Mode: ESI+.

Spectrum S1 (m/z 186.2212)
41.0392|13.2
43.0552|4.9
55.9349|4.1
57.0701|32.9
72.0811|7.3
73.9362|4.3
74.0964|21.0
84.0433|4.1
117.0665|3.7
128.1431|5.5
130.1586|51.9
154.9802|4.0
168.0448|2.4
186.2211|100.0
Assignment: The ion is C12H28N+. Likely class: Organonitrogen compounds. Estimated probability 1.00. RT 1292 s.
Peaks: 41.0392 = C3H5+ (C9H23N lost) | 57.0701 = C4H9+ (C8H19N lost) | 72.0811 = C4H10N+ (C8H18 lost) | 74.0964 = C4H12N+ (C8H16 lost) | 128.1431 = C8H18N+ (C4H10 lost) | 130.1586 = C8H20N+ (C4H8 lost) | 186.2211 = precursor

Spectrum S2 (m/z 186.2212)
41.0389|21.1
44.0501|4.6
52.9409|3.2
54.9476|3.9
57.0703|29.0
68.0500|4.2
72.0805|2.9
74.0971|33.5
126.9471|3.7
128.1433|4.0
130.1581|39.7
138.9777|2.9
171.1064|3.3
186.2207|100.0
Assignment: The ion is C12H28N+. Likely class: Organonitrogen compounds. Estimated probability 1.00. RT 1293 s.
Peaks: 41.0389 = C3H5+ (C9H23N lost) | 44.0501 = C2H6N+ (C10H22 lost) | 57.0703 = C4H9+ (C8H19N lost) | 72.0805 = C4H10N+ (C8H18 lost) | 74.0971 = C4H12N+ (C8H16 lost) | 128.1433 = C8H18N+ (C4H10 lost) | 130.1581 = C8H20N+ (C4H8 lost) | 186.2207 = precursor

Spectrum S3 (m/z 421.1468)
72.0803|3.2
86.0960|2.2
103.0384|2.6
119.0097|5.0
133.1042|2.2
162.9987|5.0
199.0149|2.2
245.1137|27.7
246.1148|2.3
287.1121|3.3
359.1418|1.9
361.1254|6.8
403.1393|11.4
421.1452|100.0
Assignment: The ion is C19H26NaO9+. Estimated probability 0.90. RT 1302 s.
Peaks: 103.0384 = C4H7O3+ | 119.0097 = C5H4NaO2+ | 245.1137 = C13H18NaO3+ (C6H8O6 lost) | 287.1121 = C13H19O7+ (C6H7NaO2 lost) | 361.1254 = C17H22NaO7+ (C2H4O2 lost) | 421.1452 = precursor

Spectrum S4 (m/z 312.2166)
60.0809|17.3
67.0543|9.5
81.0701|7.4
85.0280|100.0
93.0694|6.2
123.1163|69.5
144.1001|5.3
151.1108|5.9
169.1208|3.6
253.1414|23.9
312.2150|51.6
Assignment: Level 3: CAR 10:2 | C17H29NO4 | [M+H]+. RT 1305 s.
Peaks: 60.0809 = C3H10N+ | 67.0543 = C5H7+ | 81.0701 = C6H9+ | 85.0280 = C4H5O2+ | 93.0694 = C7H9+ | 123.1163 = C9H15+ (C8H15NO4 lost) | 151.1108 = C10H15O+ (C7H15NO3 lost) | 312.2150 = precursor

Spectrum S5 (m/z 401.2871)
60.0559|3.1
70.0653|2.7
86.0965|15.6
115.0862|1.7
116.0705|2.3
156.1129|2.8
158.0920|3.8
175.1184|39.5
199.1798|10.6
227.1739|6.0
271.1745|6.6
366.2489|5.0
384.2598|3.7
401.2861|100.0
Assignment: [M+H]+ of C18H36N6O4: isoleucylleucylarginine, CCC(C)C(N)C(=O)NC(CC(C)C)C(=O)NC(CCCN=C(N)N)C(=O)O, or an isomer much like it. Likely class: Polypeptides. Estimated probability 0.96. RT 1313 s.
Peaks: 70.0653 = C4H8N+ | 86.0965 = C5H12N+ | 115.0862 = C5H11N2O+ | 116.0705 = C5H10NO2+ | 156.1129 = C7H14N3O+ | 158.0920 = C6H12N3O2+ | 175.1184 = C6H15N4O2+ | 199.1798 = C11H23N2O+ | 366.2489 = C18H32N5O3+ (H2O + NH3 lost) | 384.2598 = C18H34N5O4+ (NH3 lost) | 401.2861 = precursor
Chance of each structure for C18H36N6O4 [M+H]+: leucylleucylarginine, CC(C)CC(N)C(=O)NC(CC(C)C)C(=O)NC(CCCN=C(N)N)C(=O)O 0.30 | isoleucylleucylarginine, CCC(C)C(N)C(=O)NC(CC(C)C)C(=O)NC(CCCN=C(N)N)C(=O)O 0.04 | leucylisoleucylarginine, CCC(C)C(NC(=O)C(N)CC(C)C)C(=O)NC(CCCN=C(N)N)C(=O)O 0.03 | none of these 0.63

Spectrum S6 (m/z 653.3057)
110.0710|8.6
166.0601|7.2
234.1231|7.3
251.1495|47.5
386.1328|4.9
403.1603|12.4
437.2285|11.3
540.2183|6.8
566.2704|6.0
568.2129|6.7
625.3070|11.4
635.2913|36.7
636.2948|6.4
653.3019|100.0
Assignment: Ion C31H41N8O8+, likely [M+H]+ of C31H40N8O8; structure open. Likely class: Carboxylic acids and derivatives. Estimated probability 0.99. RT 1319 s.
Peaks: 110.0710 = C5H8N3+ | 166.0601 = C7H8N3O2+ | 234.1231 = C12H16N3O2+ | 386.1328 = C19H20N3O6+ | 540.2183 = C25H30N7O7+ (C6H11NO lost) | 566.2704 = C28H36N7O6+ (C3H5NO2 lost) | 568.2129 = C26H30N7O8+ (C5H11N lost) | 625.3070 = C30H41N8O7+ (CO lost) | 635.2913 = C31H39N8O7+ (H2O lost) | 653.3019 = precursor
Chance of each structure for C31H40N8O8 [M+H]+: CCC(C)C1NC(=O)C(Cc2cnc[nH]2)NC(=O)C(Cc2c[nH]c3ccccc23)NC(=O)C(CCC(=O)O)NC(=O)C(CO)NC1=O (in silico) 0.11 | CC(C)CC1NC(=O)C(Cc2cnc[nH]2)NC(=O)C(Cc2c[nH]c3ccccc23)NC(=O)C(CCC(=O)O)NC(=O)C(CO)NC1=O (in silico) 0.05 | none of these 0.84

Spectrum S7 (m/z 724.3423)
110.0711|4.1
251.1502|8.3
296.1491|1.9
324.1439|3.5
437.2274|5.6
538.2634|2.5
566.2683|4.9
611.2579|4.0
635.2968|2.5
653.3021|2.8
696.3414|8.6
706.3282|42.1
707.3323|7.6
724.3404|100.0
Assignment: Ion C34H46N9O9+, likely [M+H]+ of C34H45N9O9; structure open. Likely class: Carboxylic acids and derivatives. Estimated probability 0.95. RT 1320 s.
Peaks: 110.0711 = C5H8N3+ | 251.1502 = C12H19N4O2+ | 653.3021 = C31H41N8O8+ (C3H5NO lost) | 706.3282 = C34H44N9O8+ (H2O lost) | 724.3404 = precursor
Chance of each structure for C34H45N9O9 [M+H]+: CCC(C)C1NC(=O)C(Cc2cnc[nH]2)NC(=O)C(Cc2c[nH]c3ccccc23)NC(=O)C(CCC(=O)O)NC(=O)C(CO)NC(=O)C(C)NC1=O (in silico) 0.06 | CC(C)CC1NC(=O)C(C)NC(=O)C(CO)NC(=O)C(CCC(=O)O)NC(=O)C(Cc2c[nH]c3ccccc23)NC(=O)C(Cc2cnc[nH]2)NC1=O (in silico) 0.04 | none of these 0.90

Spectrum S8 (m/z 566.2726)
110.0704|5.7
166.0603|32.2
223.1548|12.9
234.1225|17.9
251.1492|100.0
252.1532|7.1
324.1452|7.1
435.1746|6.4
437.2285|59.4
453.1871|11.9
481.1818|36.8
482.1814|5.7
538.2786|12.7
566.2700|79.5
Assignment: Ion C28H36N7O6+, likely [M+H]+ of C28H35N7O6; structure open. Likely class: Carboxylic acids and derivatives. Estimated probability 0.98. RT 1321 s.
Peaks: 110.0704 = C5H8N3+ | 166.0603 = C7H8N3O2+ | 223.1548 = C11H19N4O+ | 234.1225 = C12H16N3O2+ | 324.1452 = C17H18N5O2+ | 435.1746 = C22H23N6O4+ (C6H13NO2 lost) | 437.2285 = C23H29N6O3+ (C5H7NO3 lost) | 453.1871 = C22H25N6O5+ (C6H11NO lost) | 481.1818 = C23H25N6O6+ (C5H11N lost) | 538.2786 = C27H36N7O5+ (CO lost) | 566.2700 = precursor

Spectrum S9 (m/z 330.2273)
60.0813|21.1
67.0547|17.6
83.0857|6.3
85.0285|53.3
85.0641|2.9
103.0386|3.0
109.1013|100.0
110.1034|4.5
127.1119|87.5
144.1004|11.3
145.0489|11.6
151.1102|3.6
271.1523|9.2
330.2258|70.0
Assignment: [M+H]+ of CAR 10:1;O, C17H31NO5 (rule-based lipid annotation). Only the carbons, unsaturation and extra oxygens of the chain are known. RT 1324 s.
Peaks: 60.0813 = C3H10N+ | 67.0547 = C5H7+ | 83.0857 = C6H11+ | 85.0285 = C4H5O2+ | 109.1013 = C8H13+ | 127.1119 = C8H15O+ | 145.0489 = C6H9O4+ (C11H23NO lost) | 271.1523 = C14H23O5+ (C3H9N lost) | 330.2258 = precursor

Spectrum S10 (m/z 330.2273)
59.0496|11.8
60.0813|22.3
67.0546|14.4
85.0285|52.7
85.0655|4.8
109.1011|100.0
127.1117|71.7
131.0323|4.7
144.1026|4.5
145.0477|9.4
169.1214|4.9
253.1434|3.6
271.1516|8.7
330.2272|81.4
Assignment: CAR 10:1;O, C17H31NO5, [M+H]+; acylcarnitine by its class-specific fragments. RT 1326 s.
Peaks: 59.0496 = C3H7O+ | 60.0813 = C3H10N+ | 67.0546 = C5H7+ | 85.0285 = C4H5O2+ | 85.0655 = C5H9O+ | 109.1011 = C8H13+ | 127.1117 = C8H15O+ | 169.1214 = C10H17O2+ (C7H15NO3 lost) | 330.2272 = precursor

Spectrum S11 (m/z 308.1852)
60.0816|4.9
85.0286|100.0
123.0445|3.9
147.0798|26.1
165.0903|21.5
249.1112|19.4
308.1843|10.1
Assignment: The ion is C17H26NO4+. Estimated probability 1.00. RT 1332 s.
Peaks: 60.0816 = C3H10N+ | 85.0286 = C4H5O2+ | 147.0798 = C10H11O+ (C7H15NO3 lost) | 165.0903 = C10H13O2+ (C7H13NO2 lost) | 249.1112 = C14H17O4+ (C3H9N lost) | 308.1843 = precursor

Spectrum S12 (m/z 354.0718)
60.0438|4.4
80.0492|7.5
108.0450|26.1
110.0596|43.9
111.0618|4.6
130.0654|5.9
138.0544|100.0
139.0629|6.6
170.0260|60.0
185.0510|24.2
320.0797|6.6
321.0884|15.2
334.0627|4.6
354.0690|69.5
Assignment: Putatively 4'-O-Demethyl pantoprazole sulfide (C15H13F2N3O3S, [M+H]+): COc1c(CSc2nc3ccc(OC(F)F)cc3[nH]2)[nH]ccc1=O No standard was run, so an isomer is possible. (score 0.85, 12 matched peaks). RT 1346 s.
Peaks: 80.0492 = C5H6N+ | 110.0596 = C6H8NO+ | 138.0544 = C7H8NO2+ (piece *Cc1[nH]ccc(=O)c1OC) | 170.0260 = C7H8NO2S+ (piece *SCc1[nH]ccc(=O)c1OC) | 354.0690 = precursor

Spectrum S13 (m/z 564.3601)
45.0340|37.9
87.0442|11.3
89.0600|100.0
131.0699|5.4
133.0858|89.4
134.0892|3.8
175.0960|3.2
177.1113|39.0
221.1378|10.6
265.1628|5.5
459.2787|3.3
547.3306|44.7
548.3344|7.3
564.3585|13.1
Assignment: Formula C24H50O13, ion [M+NH4]+. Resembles dodecaethylene glycol (C(COCCOCCOCCOCCOCCOCCOCCO)OCCOCCOCCOCCO) but not peak for peak; possibly an isomer. Belongs to Organic oxygen compounds / Organooxygen compounds. RT 1357 s.
Peaks: 87.0442 = C4H7O2+ | 89.0600 = C4H9O2+ | 131.0699 = C6H11O3+ | 133.0858 = C6H13O3+ | 175.0960 = C8H15O4+ | 177.1113 = C8H17O4+ | 221.1378 = C10H21O5+ | 265.1628 = C12H25O6+ | 547.3306 = C24H51O13+ (NH3 lost) | 564.3585 = precursor

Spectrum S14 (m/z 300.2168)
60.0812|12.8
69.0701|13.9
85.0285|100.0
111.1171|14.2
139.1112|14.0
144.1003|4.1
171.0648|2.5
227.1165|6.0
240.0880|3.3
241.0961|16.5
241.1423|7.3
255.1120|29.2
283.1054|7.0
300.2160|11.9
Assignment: CAR 9:1, C16H29NO4, [M+H]+; acylcarnitine by its class-specific fragments. The chain is known only by its carbons and double bonds. RT 1365 s.
Peaks: 60.0812 = C3H10N+ | 69.0701 = C5H9+ | 85.0285 = C4H5O2+ | 111.1171 = C8H15+ (C8H15NO4 lost) | 139.1112 = C9H15O+ (C7H15NO3 lost) | 241.1423 = C13H21O4+ (C3H9N lost) | 300.2160 = precursor

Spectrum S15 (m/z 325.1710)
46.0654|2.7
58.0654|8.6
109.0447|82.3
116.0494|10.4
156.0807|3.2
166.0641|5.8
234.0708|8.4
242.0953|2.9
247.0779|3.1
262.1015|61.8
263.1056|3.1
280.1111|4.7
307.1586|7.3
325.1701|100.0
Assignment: Neutral formula C20H21FN2O ([M+H]+); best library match Citalopram, SMILES c1cc(C2(CCCN(C)C)OCc3cc(C#N)ccc32)ccc1F. Regioisomers cannot be ruled out by MS2. Belongs to Benzene and substituted derivatives. RT 1367 s.
Peaks: 58.0654 = C3H8N+ dimethyliminium | 109.0447 = C7H6F+ fluorobenzyl | 116.0494 = C8H6N+ | 166.0641 = C12H8N+ (C8H14FNO lost) | 262.1015 = C18H13FN+ (C2H9NO lost) | 307.1586 = C20H20FN2+ (H2O lost) | 325.1701 = precursor

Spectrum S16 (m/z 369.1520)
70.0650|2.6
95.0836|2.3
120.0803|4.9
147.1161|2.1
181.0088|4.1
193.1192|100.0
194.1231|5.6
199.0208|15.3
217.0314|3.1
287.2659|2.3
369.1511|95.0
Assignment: Ion C16H26NaO8+, likely [M+Na]+ of C16H26O8; structure open. Estimated probability 0.93. RT 1372 s.
Peaks: 193.1192 = C10H18NaO2+ (C6H8O6 lost) | 199.0208 = C6H8NaO6+ (C10H18O2 lost) | 369.1511 = precursor

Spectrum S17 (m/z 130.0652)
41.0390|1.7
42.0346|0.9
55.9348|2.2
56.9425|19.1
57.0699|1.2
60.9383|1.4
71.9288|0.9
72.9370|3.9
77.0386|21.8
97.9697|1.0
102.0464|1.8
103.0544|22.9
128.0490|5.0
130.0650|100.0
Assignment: The ion is C9H8N+. Estimated probability 1.00. RT 1375 s.
Peaks: 41.0390 = C3H5+ (C6H3N lost) | 77.0386 = C6H5+ (C3H3N lost) | 103.0544 = C8H7+ (HCN lost) | 130.0650 = precursor

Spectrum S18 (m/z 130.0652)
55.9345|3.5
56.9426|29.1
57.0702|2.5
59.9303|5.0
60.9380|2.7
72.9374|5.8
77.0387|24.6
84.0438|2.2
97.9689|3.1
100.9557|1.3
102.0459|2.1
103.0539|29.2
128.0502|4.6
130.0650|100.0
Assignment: The ion is C9H8N+. Estimated probability 1.00. RT 1376 s.
Peaks: 77.0387 = C6H5+ (C3H3N lost) | 103.0539 = C8H7+ (HCN lost) | 130.0650 = precursor

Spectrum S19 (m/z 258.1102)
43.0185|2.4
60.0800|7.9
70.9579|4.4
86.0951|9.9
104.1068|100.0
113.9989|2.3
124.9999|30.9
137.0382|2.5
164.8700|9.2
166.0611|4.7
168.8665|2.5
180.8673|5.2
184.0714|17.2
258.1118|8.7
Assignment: Neutral formula C8H20NO6P ([M+H]+); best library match Glycero-3-phosphocholine, SMILES C[N+](C)(C)CCOP(=O)([O-])OCC(O)CO. A positional isomer or stereoisomer could give the same spectrum. Belongs to Lipids and lipid-like molecules / Glycerophospholipids. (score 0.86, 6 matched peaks). RT 1389 s.
Peaks: 60.0800 = C3H10N+ (C5H11O6P lost) | 104.1068 = C5H14NO+ (C3H7O5P lost) | 124.9999 = C2H6O4P+ (C6H15NO2 lost) | 258.1118 = precursor

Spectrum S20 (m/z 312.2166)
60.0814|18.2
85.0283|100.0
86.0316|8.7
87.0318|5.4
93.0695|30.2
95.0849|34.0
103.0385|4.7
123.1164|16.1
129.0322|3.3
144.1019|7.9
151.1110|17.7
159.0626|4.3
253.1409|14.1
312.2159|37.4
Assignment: The ion is C17H30NO4+. Likely class: Fatty Acyls. Estimated probability 1.00. RT 1390 s.
Peaks: 60.0814 = C3H10N+ | 85.0283 = C4H5O2+ | 93.0695 = C7H9+ | 95.0849 = C7H11+ | 103.0385 = C4H7O3+ | 123.1164 = C9H15+ (C8H15NO4 lost) | 144.1019 = C7H14NO2+ (C10H16O2 lost) | 151.1110 = C10H15O+ (C7H15NO3 lost) | 312.2159 = precursor

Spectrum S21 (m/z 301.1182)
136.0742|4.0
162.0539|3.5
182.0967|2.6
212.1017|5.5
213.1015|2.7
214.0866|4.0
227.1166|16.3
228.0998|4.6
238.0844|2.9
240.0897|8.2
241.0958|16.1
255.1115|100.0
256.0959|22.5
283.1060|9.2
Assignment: The ion is C16H17N2O4+. Estimated probability 1.00. RT 1398 s.
Peaks: 227.1166 = C14H15N2O+ (C2H2O3 lost) | 241.0958 = C14H13N2O2+ (C2H4O2 lost) | 255.1115 = C15H15N2O2+ (CH2O2 lost) | 256.0959 = C15H14NO3+ (CH3NO lost) | 283.1060 = C16H15N2O3+ (H2O lost)

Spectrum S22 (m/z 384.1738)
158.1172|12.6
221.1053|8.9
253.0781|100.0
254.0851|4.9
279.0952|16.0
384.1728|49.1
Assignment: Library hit: Quetiapine; C21H25N3O2S; [M+H]+; OCCOCCN1CCN(C2=Nc3ccccc3Sc3ccccc32)CC1. Isomers are not excluded. Compound class: Organoheterocyclic compounds > Benzothiazepines. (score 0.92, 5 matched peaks). RT 1400 s.
Peaks: 158.1172 = C8H16NO2+ | 253.0781 = C15H13N2S+ (C6H13NO2 lost) | 279.0952 = C17H15N2S+ (C4H11NO2 lost) | 384.1728 = precursor

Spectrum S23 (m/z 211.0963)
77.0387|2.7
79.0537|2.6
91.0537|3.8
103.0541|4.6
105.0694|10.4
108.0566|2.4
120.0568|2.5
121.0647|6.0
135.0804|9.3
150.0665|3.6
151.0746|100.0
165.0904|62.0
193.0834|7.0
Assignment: Ion C11H15O4+, likely [M+H]+ of C11H14O4; structure open. Likely class: Phenylpropanoic acids. Estimated probability 0.96. RT 1406 s.
Peaks: 103.0541 = C8H7+ (C3H8O4 lost) | 105.0694 = C8H9+ (C3H6O4 lost) | 121.0647 = C8H9O+ (C3H6O3 lost) | 135.0804 = C9H11O+ (C2H4O3 lost) | 151.0746 = C9H11O2+ (C2H4O2 lost) | 165.0904 = C10H13O2+ (CH2O2 lost)
Chance of each structure for C11H14O4 [M+H]+: 3-(3,5-dimethoxyphenyl)propanoic acid, COc1cc(CCC(=O)O)cc(OC)c1 0.38 | none of these 0.62

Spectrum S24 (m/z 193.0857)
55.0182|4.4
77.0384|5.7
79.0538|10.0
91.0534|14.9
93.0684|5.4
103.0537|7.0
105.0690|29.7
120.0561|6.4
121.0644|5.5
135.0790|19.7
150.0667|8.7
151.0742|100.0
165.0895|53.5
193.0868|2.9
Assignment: The ion is C11H13O3+. Estimated probability 1.00. RT 1408 s.
Peaks: 55.0182 = C3H3O+ (C8H10O2 lost) | 77.0384 = C6H5+ (C5H8O3 lost) | 79.0538 = C6H7+ (C5H6O3 lost) | 91.0534 = C7H7+ (C4H6O3 lost) | 103.0537 = C8H7+ (C3H6O3 lost) | 105.0690 = C8H9+ (C3H4O3 lost) | 121.0644 = C8H9O+ (C3H4O2 lost) | 151.0742 = C9H11O2+ (C2H2O lost) | 193.0868 = precursor

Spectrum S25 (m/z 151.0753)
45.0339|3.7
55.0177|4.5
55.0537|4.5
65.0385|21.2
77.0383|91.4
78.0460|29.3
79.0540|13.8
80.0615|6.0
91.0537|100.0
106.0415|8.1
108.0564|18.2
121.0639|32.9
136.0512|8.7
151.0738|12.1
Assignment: The ion is C9H11O2+. May be an in-source fragment. Estimated probability 1.00. RT 1409 s.
Peaks: 55.0177 = C3H3O+ (C6H8O lost) | 55.0537 = C4H7+ (C5H4O2 lost) | 65.0385 = C5H5+ (C4H6O2 lost) | 77.0383 = C6H5+ (C3H6O2 lost) | 78.0460 = C6H6+• | 79.0540 = C6H7+ (C3H4O2 lost) | 91.0537 = C7H7+ (C2H4O2 lost) | 108.0564 = C7H8O+• | 121.0639 = C8H9O+ (CH2O lost) | 151.0738 = precursor

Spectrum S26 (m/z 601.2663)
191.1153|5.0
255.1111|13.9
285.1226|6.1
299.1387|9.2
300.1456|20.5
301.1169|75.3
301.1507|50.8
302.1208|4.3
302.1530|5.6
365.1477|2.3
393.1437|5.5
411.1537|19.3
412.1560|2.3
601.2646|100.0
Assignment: Ion C33H37N4O7+, likely [M+H]+ of C33H36N4O7; structure open. Likely class: Tetrapyrroles and derivatives. Estimated probability 0.94. RT 1411 s.
Peaks: 255.1111 = C15H15N2O2+ | 285.1226 = C16H17N2O3+ | 299.1387 = C17H19N2O3+ | 300.1456 = C17H20N2O3+• | 301.1169 = C16H17N2O4+ | 301.1507 = C12H21N4O5+ | 393.1437 = C22H21N2O5+ | 411.1537 = C22H23N2O6+ (C11H14N2O lost) | 601.2646 = precursor

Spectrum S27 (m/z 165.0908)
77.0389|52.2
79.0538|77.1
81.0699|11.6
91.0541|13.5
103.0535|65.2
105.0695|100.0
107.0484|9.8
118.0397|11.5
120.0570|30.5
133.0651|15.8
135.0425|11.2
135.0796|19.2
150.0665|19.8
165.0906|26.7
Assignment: The ion is C10H13O2+. May be an in-source fragment. Estimated probability 1.00. RT 1412 s.
Peaks: 77.0389 = C6H5+ (C4H8O2 lost) | 79.0538 = C6H7+ (C4H6O2 lost) | 81.0699 = C6H9+ (C4H4O2 lost) | 91.0541 = C7H7+ (C3H6O2 lost) | 103.0535 = C8H7+ (C2H6O2 lost) | 105.0695 = C8H9+ (C2H4O2 lost) | 107.0484 = C7H7O+ (C3H6O lost) | 120.0570 = C8H8O+• | 133.0651 = C9H9O+ (CH4O lost) | 135.0796 = C9H11O+ (CH2O lost) | 150.0665 = C9H10O2+• | 165.0906 = precursor

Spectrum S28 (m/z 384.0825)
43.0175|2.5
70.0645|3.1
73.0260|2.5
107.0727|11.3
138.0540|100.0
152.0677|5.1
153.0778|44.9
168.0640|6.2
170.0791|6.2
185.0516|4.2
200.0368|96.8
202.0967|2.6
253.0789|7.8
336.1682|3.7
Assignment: [M+H]+, C16H15F2N3O4S, c1cc(OC(F)F)cc2[nH]c(S(=O)Cc3nccc(OC)c3OC)nc12, Pantoprazole [level 2]. Compound class: Organoheterocyclic compounds > Benzimidazoles. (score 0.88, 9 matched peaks). RT 1417 s.
Peaks: 107.0727 = C7H9N+• | 138.0540 = C7H8NO2+ (piece *c1nccc(OC)c1OC) | 153.0778 = C8H11NO2+• | 185.0516 = C8H7F2N2O+ (piece *c1nc2ccc(OC(F)F)cc2[nH]1) | 200.0368 = C8H10NO3S+ (piece *S(=O)Cc1nccc(OC)c1OC)

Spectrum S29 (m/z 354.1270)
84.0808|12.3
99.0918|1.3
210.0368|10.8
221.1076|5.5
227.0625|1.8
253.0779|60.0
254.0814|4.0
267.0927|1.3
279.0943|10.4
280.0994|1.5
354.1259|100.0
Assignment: Ion C19H20N3O2S+, likely [M+H]+ of C19H19N3O2S; structure open. Likely class: Benzothiazepines. Estimated probability 0.99. RT 1426 s.
Peaks: 84.0808 = C5H10N+ | 210.0368 = C13H8NS+ (C6H12N2O2 lost) | 221.1076 = C15H13N2+ (C4H7NO2S lost) | 253.0779 = C15H13N2S+ (C4H7NO2 lost) | 279.0943 = C17H15N2S+ (C2H5NO2 lost) | 354.1259 = precursor
Chance of each structure for C19H19N3O2S [M+H]+: O=C(O)CN1CCN(C2=Nc3ccccc3Sc3ccccc32)CC1 (in silico) 0.20 | none of these 0.80

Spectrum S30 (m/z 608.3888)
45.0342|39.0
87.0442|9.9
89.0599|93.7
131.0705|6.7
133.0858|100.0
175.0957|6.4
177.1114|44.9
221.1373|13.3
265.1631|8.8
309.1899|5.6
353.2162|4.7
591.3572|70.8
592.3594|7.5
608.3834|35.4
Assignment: [M+NH4]+ of C26H54O14: HO-PEG13-OH, OCCOCCOCCOCCOCCOCCOCCOCCOCCOCCOCCOCCOCCO, or an isomer much like it. Likely class: Organooxygen compounds. Estimated probability 0.93. RT 1432 s.
Peaks: 45.0342 = C2H5O+ | 87.0442 = C4H7O2+ | 89.0599 = C4H9O2+ | 131.0705 = C6H11O3+ | 133.0858 = C6H13O3+ | 175.0957 = C8H15O4+ | 177.1114 = C8H17O4+ | 221.1373 = C10H21O5+ | 265.1631 = C12H25O6+ | 309.1899 = C14H29O7+ | 591.3572 = C26H55O14+ (NH3 lost) | 608.3834 = precursor
Chance of each structure for C26H54O14 [M+NH4]+: HO-PEG13-OH, OCCOCCOCCOCCOCCOCCOCCOCCOCCOCCOCCOCCOCCO 0.49 | none of these 0.51

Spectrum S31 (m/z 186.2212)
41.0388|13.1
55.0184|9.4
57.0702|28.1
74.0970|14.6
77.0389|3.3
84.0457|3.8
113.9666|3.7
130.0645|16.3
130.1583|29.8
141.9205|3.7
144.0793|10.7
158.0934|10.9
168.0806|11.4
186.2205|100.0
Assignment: The ion is C12H28N+. Likely class: Organonitrogen compounds. Estimated probability 0.99. RT 1456 s.
Peaks: 41.0388 = C3H5+ (C9H23N lost) | 57.0702 = C4H9+ (C8H19N lost) | 74.0970 = C4H12N+ (C8H16 lost) | 130.1583 = C8H20N+ (C4H8 lost) | 186.2205 = precursor

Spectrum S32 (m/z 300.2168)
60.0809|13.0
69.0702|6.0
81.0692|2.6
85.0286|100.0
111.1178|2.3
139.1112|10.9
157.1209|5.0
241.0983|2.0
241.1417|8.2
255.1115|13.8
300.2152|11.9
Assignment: Level 3: CAR 9:1 | C16H29NO4 | [M+H]+. The chain is known only by its carbons and double bonds. RT 1462 s.
Peaks: 60.0809 = C3H10N+ | 69.0702 = C5H9+ | 85.0286 = C4H5O2+ | 139.1112 = C9H15O+ (C7H15NO3 lost) | 300.2152 = precursor

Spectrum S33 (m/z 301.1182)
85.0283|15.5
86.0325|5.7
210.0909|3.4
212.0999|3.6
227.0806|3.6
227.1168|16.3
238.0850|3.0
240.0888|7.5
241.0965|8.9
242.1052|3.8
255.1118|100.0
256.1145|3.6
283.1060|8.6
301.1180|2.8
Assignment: Ion C16H17N2O4+, likely [M+H]+ of C16H16N2O4; structure open. Estimated probability 0.82. RT 1466 s.
Peaks: 85.0283 = C4H5O2+ | 227.1168 = C14H15N2O+ (C2H2O3 lost) | 241.0965 = C14H13N2O2+ (C2H4O2 lost) | 255.1118 = C15H15N2O2+ (CH2O2 lost) | 283.1060 = C16H15N2O3+ (H2O lost) | 301.1180 = precursor
Chance of each structure for C16H16N2O4 [M+H]+: C=CC1=C(C)C(=CC2=C(C)C(=CCC(=O)O)C(=O)N2)NC1=O (in silico) 0.05 | C=CC1=C(C)C(=O)NC1=CC1=C(C)C(=CCC(=O)O)C(=O)N1 (in silico) 0.05 | none of these 0.90

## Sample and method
Organism: Homo sapiens
Mass spectrometer: 6545 Q-TOF LC/MS
Project: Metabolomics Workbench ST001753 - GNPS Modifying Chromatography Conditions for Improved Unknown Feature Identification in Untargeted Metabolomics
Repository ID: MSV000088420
